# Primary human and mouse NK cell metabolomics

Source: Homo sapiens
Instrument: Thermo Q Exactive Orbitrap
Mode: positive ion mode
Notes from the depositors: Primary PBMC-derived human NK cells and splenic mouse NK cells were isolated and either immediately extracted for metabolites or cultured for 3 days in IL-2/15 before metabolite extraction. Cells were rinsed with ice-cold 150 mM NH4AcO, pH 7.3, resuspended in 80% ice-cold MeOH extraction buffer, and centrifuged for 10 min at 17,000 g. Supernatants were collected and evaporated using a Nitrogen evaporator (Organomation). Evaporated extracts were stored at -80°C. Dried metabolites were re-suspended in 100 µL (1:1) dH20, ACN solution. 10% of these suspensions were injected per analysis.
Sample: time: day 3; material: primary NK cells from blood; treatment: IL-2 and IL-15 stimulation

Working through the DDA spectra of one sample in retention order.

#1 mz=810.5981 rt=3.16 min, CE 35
758.954 | 5; 514.988 | 5; 414.193 | 4; 294.150 | 5 (C19H20NO2+); 205.913 | 4; 184.073 | 100 (C5H15NO4P+); 125.000 | 7 (C2H6O4P+); 98.862 | 4; 86.097 | 9 (C5H12N+)
Interpretation: Lipid: PC 38:4 (C46H84NO8P, [M+H]+). Only the total of carbons and double bonds is known.

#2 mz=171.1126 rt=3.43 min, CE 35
171.113 | 100 (C8H15N2O2+ (precursor)); 154.086 | 4 (C8H12NO2+ (loss of NH3)); 126.092 | 4 (C7H12NO+ (loss of CH3NO)); 125.108 | 61 (C7H13N2+ (loss of CH2O2)); 114.092 | 5 (C6H12NO+ (loss of C2H3NO)); 89.072 | 10 (C3H9N2O+ (loss of C5H6O)); 83.086 | 3 (C6H11+ (loss of C2H4N2O2)); 72.045 | 6 (C3H6NO+ (loss of C5H9NO)); 58.066 | 5 (C3H8N+ (loss of C5H7NO2))
Interpretation: Ion formula C8H15N2O2+; adduct and structure open. Confidence 0.99.

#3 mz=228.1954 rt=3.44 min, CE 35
210.185 | 6 (C13H24NO+ (loss of H2O)); 193.161 | 5 (C13H21O+ (loss of H2O + NH3)); 182.118 | 6; 175.149 | 17 (C13H19+ (loss of 2 H2O + NH3)); 151.148 | 6 (C11H19+ (loss of C2H7NO2)); 147.117 | 8 (C11H15+ (loss of C2H11NO2)); 137.096 | 8; 133.101 | 12 (C10H13+ (loss of C3H13NO2)); 123.117 | 10 (C9H15+ (loss of C4H11NO2)); 121.102 | 5 (C9H13+ (loss of C4H13NO2)); 119.087 | 12 (C9H11+ (loss of C4H15NO2)); 111.081 | 6 (C7H11O+ (loss of C6H15NO)); 109.101 | 57 (C8H13+ (loss of C5H13NO2)); 107.086 | 8 (C8H11+ (loss of C5H15NO2)); 100.099 | 5; 97.102 | 20 (C7H13+ (loss of C6H13NO2)); 97.066 | 7 (C6H9O+ (loss of C7H17NO)); 95.086 | 100 (C7H11+ (loss of C6H15NO2)); 93.071 | 16 (C7H9+ (loss of C6H17NO2)); 90.894 | 5; 85.066 | 7 (C5H9O+ (loss of C8H17NO)); 83.086 | 37 (C6H11+ (loss of C7H15NO2)); 81.071 | 43 (C6H9+ (loss of C7H17NO2)); 80.946 | 5; 69.071 | 19 (C5H9+ (loss of C8H17NO2)); 67.055 | 29 (C5H7+ (loss of C8H19NO2)); 55.055 | 5 (C4H7+ (loss of C9H19NO2))
Interpretation: Ion formula C13H26NO2+; adduct and structure open. Confidence 1.00.

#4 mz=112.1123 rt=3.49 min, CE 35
112.112 | 100 (C7H14N+ (precursor)); 95.086 | 63 (C7H11+ (loss of NH3)); 67.055 | 6 (C5H7+ (loss of C2H7N))
Interpretation: Ion formula C7H14N+; adduct and structure open. Confidence 1.00.

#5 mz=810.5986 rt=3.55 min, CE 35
306.987 | 8; 292.700 | 8; 239.907 | 7; 195.994 | 8; 184.073 | 100 (C5H15NO4P+); 178.906 | 8; 168.881 | 7; 125.000 | 11 (C2H6O4P+); 92.915 | 7; 86.097 | 15 (C5H12N+)
Interpretation: Lipid: PC 38:4 (C46H84NO8P, [M+H]+).

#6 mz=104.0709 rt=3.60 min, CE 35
104.071 | 61 (C4H10NO2+ (precursor)); 86.060 | 100 (C4H8NO+ (loss of H2O)); 67.053 | 16; 62.930 | 52; 60.082 | 94 (C3H10N+ (loss of CO2)); 58.066 | 79 (C3H8N+ (loss of CH2O2))
Interpretation: Ion formula C4H10NO2+; adduct and structure open. Confidence 1.00.
Candidates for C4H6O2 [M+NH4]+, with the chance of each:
gamma-Butyrolactone, O=C1CCCO1: 0.27
not listed: 0.73

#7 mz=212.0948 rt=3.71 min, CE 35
212.095 | 100 (C7H18NO4S+ (precursor)); 168.069 | 5 (C5H14NO3S+ (loss of C2H4O)); 123.011 | 8 (C3H7O3S+ (loss of C4H11NO)); 90.092 | 12 (C4H12NO+ (loss of C3H6O3S)); 72.081 | 4 (C4H10N+ (loss of C3H8O4S)); 59.050 | 1 (C3H7O+ (loss of C4H11NO3S)); 58.066 | 1 (C3H8N+ (loss of C4H10O4S))
Interpretation: Ion formula C7H18NO4S+; adduct and structure open. Class: Organic sulfonic acids and derivatives. Confidence 1.00.

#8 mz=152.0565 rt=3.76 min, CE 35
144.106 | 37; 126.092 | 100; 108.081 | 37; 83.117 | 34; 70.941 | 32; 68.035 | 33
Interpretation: Unassigned.
